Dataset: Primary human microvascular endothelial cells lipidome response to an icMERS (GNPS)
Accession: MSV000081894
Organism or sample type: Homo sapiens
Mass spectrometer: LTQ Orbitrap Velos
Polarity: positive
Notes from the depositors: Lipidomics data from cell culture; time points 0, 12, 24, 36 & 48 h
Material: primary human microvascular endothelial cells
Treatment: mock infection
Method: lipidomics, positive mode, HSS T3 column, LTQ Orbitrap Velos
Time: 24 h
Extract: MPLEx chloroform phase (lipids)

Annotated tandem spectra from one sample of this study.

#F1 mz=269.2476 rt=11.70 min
> 95.0854 212 = C7H11+
> 97.1011 117 = C7H13+
> 107.0855 86 = C8H11+
> 109.1012 623 = C8H13+
> 111.1168 212 = C8H15+
> 121.1013 135 = C9H13+
> 123.1169 632 = C9H15+
> 127.1118 278 = C8H15O+
> 135.1170 144 = C10H15+
> 137.1327 412 = C10H17+
> 147.0807 128
> 149.1326 295
> 151.1483 198 = C11H19+
> 163.1485 280
> 165.1640 116 = C12H21+
> 177.1639 174
> 191.1799 379 = C14H23+ (C3H10O2 lost)
> 193.1953 136 = C14H25+ (C3H8O2 lost)
> 233.2265 408 = C17H29+ (2 H2O lost)
> 251.2009 144
> 251.2374 117 = C17H31O+ (H2O lost)
> 269.2471 999 = precursor
Assignment: Composition C17H33O2+; not identified further.

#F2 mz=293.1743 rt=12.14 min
> 95.0855 9
> 109.1012 144 = C8H13+
> 121.0285 24 = C7H5O2+
> 123.1171 18
> 127.1120 10
> 137.0963 13
> 149.0599 452 = C9H9O2+
> 149.1331 12
> 181.0497 9
> 191.1070 11
> 209.1174 16
> 237.1125 52 = C13H17O4+ (C4H8 lost)
> 247.1698 10
> 265.1810 9
> 275.1637 14
> 275.2012 14
> 275.2371 13
> 293.1748 999 = precursor
Assignment: Composition C17H25O4+; not identified further.

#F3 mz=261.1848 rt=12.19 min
> 121.1013 9 = C9H13+
> 135.0806 21 = C9H11O+
> 139.1119 13 = C9H15O+
> 149.0599 56 = C9H9O2+
> 149.0963 14 = C10H13O+
> 163.1120 13 = C11H15O+ (C6H10O lost)
> 173.0962 9 = C12H13O+ (C5H12O lost)
> 175.1119 11 = C12H15O+ (C5H10O lost)
> 177.0913 77 = C11H13O2+ (C6H12 lost)
> 187.1119 16 = C13H15O+ (C4H10O lost)
> 189.1274 8 = C13H17O+ (C4H8O lost)
> 191.1069 57 = C12H15O2+ (C5H10 lost)
> 201.1277 20 = C14H17O+ (C3H8O lost)
> 203.1434 13 = C14H19O+ (C3H6O lost)
> 205.1227 22 = C13H17O2+ (C4H8 lost)
> 215.1432 13 = C15H19O+ (C2H6O lost)
> 217.1591 12 = C15H21O+ (C2H4O lost)
> 233.1519 25
> 243.1386 22
> 243.1747 56 = C17H23O+ (H2O lost)
> 243.2109 14
> 261.1848 999 = precursor
Assignment: Ion C17H25O2+, likely [M+H]+ of C17H24O2; structure open.

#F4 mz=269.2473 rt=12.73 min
> 91.0540 309 = C7H7+
> 95.0854 350 = C7H11+
> 97.1010 203 = C7H13+
> 109.1012 999 = C8H13+
> 111.1168 251 = C8H15+
> 119.0855 242 = C9H11+
> 121.1013 220 = C9H13+
> 123.1169 828 = C9H15+
> 127.1118 307 = C8H15O+
> 135.1170 239 = C10H15+
> 137.1327 561 = C10H17+
> 147.0806 458
> 149.0598 215
> 149.1328 417
> 151.1483 233 = C11H19+
> 163.1484 389
> 177.1640 254
> 191.1798 451 = C14H23+ (C3H10O2 lost)
> 193.1954 171 = C14H25+ (C3H8O2 lost)
> 233.2264 413 = C17H29+ (2 H2O lost)
> 251.2010 312
> 269.2467 643 = precursor
Assignment: Composition C17H33O2+; not identified further.

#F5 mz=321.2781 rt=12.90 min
> 105.0698 248 = C8H9+
> 109.1011 48 = C8H13+
> 119.0855 505 = C9H11+
> 121.1011 28 = C9H13+
> 123.1169 53 = C9H15+
> 137.0963 45 = C9H13O+
> 139.0755 70 = C8H11O2+
> 139.1118 27 = C9H15O+
> 149.0598 36
> 149.1326 32 = C11H17+
> 151.1118 26 = C10H15O+
> 157.1013 28 = C12H13+
> 171.1172 25 = C13H15+
> 203.1071 48
> 209.1514 57
> 233.1324 30
> 233.1902 26 = C16H25O+ (C5H12O lost)
> 243.1382 52
> 275.1803 28
> 303.2323 30
> 303.2689 57 = C21H35O+ (H2O lost)
> 321.2777 999 = precursor
Assignment: Composition C21H37O2+; not identified further.
